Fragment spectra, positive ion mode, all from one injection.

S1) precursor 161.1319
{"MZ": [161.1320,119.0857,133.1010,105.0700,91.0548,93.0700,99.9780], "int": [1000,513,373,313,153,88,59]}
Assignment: The ion is C12H17+. RT = 2261 s.
Assigned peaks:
  91.0548: C7H7+ (loss of C5H10)
  93.0700: C7H9+ (loss of C5H8)
  105.0700: C8H9+ (loss of C4H8)
  119.0857: C9H11+ (loss of C3H6)
  133.1010: C10H13+ (loss of C2H4)
  161.1320: C12H17+ (precursor)
Structure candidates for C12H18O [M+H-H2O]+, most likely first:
  CC1(C)C2CC=C(C3(O)CC3)C1C2: 6%
  2-ethenyl-6-ethylidenebicyclo[2.2.2]octan-2-ol, C=CC1(O)CC2CCC1C(=CC)C2: 6%
  none of these: 88%

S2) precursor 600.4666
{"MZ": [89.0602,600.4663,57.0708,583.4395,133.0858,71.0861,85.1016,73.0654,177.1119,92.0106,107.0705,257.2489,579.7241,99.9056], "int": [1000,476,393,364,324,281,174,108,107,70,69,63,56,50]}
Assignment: [M+NH4]+ of C30H62O10: Polidocanol, CCCCCCCCCCCCOCCOCCOCCOCCOCCOCCOCCOCCOCCO, or an isomer much like it. Likely class: Organooxygen compounds. RT = 2266 s.
Assigned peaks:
  57.0708: C4H9+
  71.0861: C5H11+
  73.0654: C4H9O+
  85.1016: C6H13+
  89.0602: C4H9O2+
  107.0705: C4H11O3+
  133.0858: C6H13O3+
  177.1119: C8H17O4+
  257.2489: C16H33O2+
  600.4663: C30H66NO10+ (precursor)
Structure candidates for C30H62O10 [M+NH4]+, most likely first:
  Polidocanol, CCCCCCCCCCCCOCCOCCOCCOCCOCCOCCOCCOCCOCCO: 91%
  none of these: 9%

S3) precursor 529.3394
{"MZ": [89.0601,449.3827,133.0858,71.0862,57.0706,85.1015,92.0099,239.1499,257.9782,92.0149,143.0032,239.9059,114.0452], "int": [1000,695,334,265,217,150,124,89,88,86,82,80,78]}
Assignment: The ion is C25H53O9S+. This ion alone may not settle the call. RT = 2280 s.
Assigned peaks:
  57.0706: C4H9+
  71.0862: C5H11+
  85.1015: C6H13+
  89.0601: C4H9O2+
  133.0858: C6H13O3+
  239.1499: C10H23O6+

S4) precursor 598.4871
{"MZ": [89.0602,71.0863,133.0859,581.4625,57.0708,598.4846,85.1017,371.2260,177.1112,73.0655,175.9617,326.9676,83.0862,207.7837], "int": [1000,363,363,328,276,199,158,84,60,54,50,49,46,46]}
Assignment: Likely formula C31H64O9 ([M+NH4]+, ion C31H68NO9+). Likely class: Organooxygen compounds. RT = 2280 s.
Assigned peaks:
  57.0708: C4H9+
  71.0863: C5H11+
  73.0655: C4H9O+
  83.0862: C6H11+
  85.1017: C6H13+
  581.4625: C31H65O9+ (loss of NH3)
  598.4846: C31H68NO9+ (precursor)
Structure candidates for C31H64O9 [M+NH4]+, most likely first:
  CCCCCCCCCCCCCCCOCCOCCOCCOCCOCCOCCOCCOCCO: 30%
  none of these: 70%

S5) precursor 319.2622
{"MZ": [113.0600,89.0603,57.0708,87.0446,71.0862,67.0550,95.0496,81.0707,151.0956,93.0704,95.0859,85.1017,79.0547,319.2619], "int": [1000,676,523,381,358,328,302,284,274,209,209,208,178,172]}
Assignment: The ion is C21H35O2+. RT = 2265 s.
Assigned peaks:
  57.0708: C4H9+
  67.0550: C5H7+
  71.0862: C5H11+
  79.0547: C6H7+
  81.0707: C6H9+
  85.1017: C6H13+
  87.0446: C4H7O2+
  93.0704: C7H9+
  95.0496: C6H7O+
  95.0859: C7H11+
  113.0600: C6H9O2+
  319.2619: C21H35O2+ (precursor)

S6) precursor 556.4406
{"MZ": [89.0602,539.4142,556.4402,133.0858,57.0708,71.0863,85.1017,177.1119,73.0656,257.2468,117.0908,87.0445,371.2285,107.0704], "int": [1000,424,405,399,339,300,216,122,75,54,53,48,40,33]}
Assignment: Likely formula C28H58O9 ([M+NH4]+, ion C28H62NO9+). Likely class: Organooxygen compounds. RT = 2282 s.
Assigned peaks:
  57.0708: C4H9+
  71.0863: C5H11+
  73.0656: C4H9O+
  85.1017: C6H13+
  87.0445: C4H7O2+
  89.0602: C4H9O2+
  117.0908: C6H13O2+
  133.0858: C6H13O3+
  177.1119: C8H17O4+
  556.4402: C28H62NO9+ (precursor)
Structure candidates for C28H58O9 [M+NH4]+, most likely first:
  Octaethylene glycol monododecyl ether, CCCCCCCCCCCCOCCOCCOCCOCCOCCOCCOCCOCCO: 53%
  none of these: 47%

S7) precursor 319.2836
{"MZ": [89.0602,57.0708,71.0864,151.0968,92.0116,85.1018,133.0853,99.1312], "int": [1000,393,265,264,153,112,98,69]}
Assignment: Putatively Triethylene Glycol Monododecyl Ether (C18H38O4, [M+H]+): CCCCCCCCCCCCOCCOCCOCCO Chain, branch and double-bond positions are not determined. RT = 2285 s.
Assigned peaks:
  57.0708: C4H9+
  71.0864: C5H11+
  85.1018: C6H13+
  151.0968: C6H15O4+

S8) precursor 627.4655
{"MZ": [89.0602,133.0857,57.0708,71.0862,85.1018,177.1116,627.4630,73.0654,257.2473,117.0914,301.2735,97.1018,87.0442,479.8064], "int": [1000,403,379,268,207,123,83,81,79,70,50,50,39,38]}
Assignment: Likely formula C32H66O11 ([M+H]+, ion C32H67O11+). Likely class: Organooxygen compounds. RT = 2260 s.
Assigned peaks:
  57.0708: C4H9+
  71.0862: C5H11+
  73.0654: C4H9O+
  85.1018: C6H13+
  89.0602: C4H9O2+
  97.1018: C7H13+
  117.0914: C6H13O2+
  133.0857: C6H13O3+
  257.2473: C16H33O2+
  301.2735: C18H37O3+
  627.4630: C32H67O11+ (precursor)
Structure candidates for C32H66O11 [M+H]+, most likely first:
  CCCCCCCCCCCCOCCOCCOCCOCCOCCOCCOCCOCCOCCOCCO: 55%
  none of these: 45%

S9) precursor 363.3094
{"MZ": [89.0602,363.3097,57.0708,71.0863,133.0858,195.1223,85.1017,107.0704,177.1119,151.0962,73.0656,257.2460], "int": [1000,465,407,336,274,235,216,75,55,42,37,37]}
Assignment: [M+H]+ of 3,6,9,12-Tetraoxatetracosan-1-ol (C20H42O5); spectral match. CCCCCCCCCCCCOCCOCCOCCOCCO Chain isomers are possible. RT = 2305 s.
Assigned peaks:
  57.0708: C4H9+
  71.0863: C5H11+
  73.0656: C4H9O+
  85.1017: C6H13+
  107.0704: C4H11O3+
  151.0962: C6H15O4+
  195.1223: C8H19O5+
  363.3097: C20H43O5+ (precursor)

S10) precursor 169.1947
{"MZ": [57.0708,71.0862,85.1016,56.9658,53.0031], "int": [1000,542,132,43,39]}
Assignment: The ion is C12H25+. RT = 2279 s.
Assigned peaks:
  57.0708: C4H9+
  71.0862: C5H11+ (loss of C7H14)
  85.1016: C6H13+ (loss of C6H12)

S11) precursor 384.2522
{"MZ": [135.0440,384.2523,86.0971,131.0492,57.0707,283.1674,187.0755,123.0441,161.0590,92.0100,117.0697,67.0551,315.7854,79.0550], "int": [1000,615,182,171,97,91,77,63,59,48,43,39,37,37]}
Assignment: guineensine, C24H33NO3, [M+H]+, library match (level 2). SMILES CC(C)CNC(=O)C=CC=CCCCCCCC=Cc1ccc2c(c1)OCO2 Chain, branch and double-bond positions are not determined. Class: Benzodioxoles. RT = 2290 s.
Assigned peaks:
  57.0707: C4H9+
  67.0551: C5H7+
  86.0971: C5H12N+
  123.0441: C7H7O2+
  131.0492: C9H7O+
  135.0440: C8H7O2+
  187.0755: C12H11O2+
  384.2523: C24H34NO3+ (precursor)

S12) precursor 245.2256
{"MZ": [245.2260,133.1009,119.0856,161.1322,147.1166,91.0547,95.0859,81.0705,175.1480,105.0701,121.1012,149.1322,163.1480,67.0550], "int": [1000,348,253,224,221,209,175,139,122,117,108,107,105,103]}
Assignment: The ion is C18H29+. RT = 2263 s.
Assigned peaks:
  67.0550: C5H7+
  81.0705: C6H9+
  91.0547: C7H7+
  95.0859: C7H11+
  105.0701: C8H9+
  119.0856: C9H11+
  121.1012: C9H13+
  133.1009: C10H13+
  147.1166: C11H15+ (loss of C7H14)
  149.1322: C11H17+ (loss of C7H12)
  161.1322: C12H17+ (loss of C6H12)
  163.1480: C12H19+ (loss of C6H10)
  175.1480: C13H19+ (loss of C5H10)
  245.2260: C18H29+ (precursor)
Structure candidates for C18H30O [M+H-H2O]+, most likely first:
  octadeca-7,9,12,15-tetraen-6-ol, CCC=CCC=CCC=CC=CC(O)CCCCC: 27%
  octadeca-3,6,10,12-tetraen-9-ol, CCC=CCC=CCC(O)C=CC=CCCCCC: 6%
  octadeca-4,6,9,12-tetraen-3-ol, CCCCCC=CCC=CCC=CC=CC(O)CC: 4%
  none of these: 63%

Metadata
Mass spectrometer: Q Exactive
Method: iterative inclusion list acquisition
Material: sewage sludge
Title: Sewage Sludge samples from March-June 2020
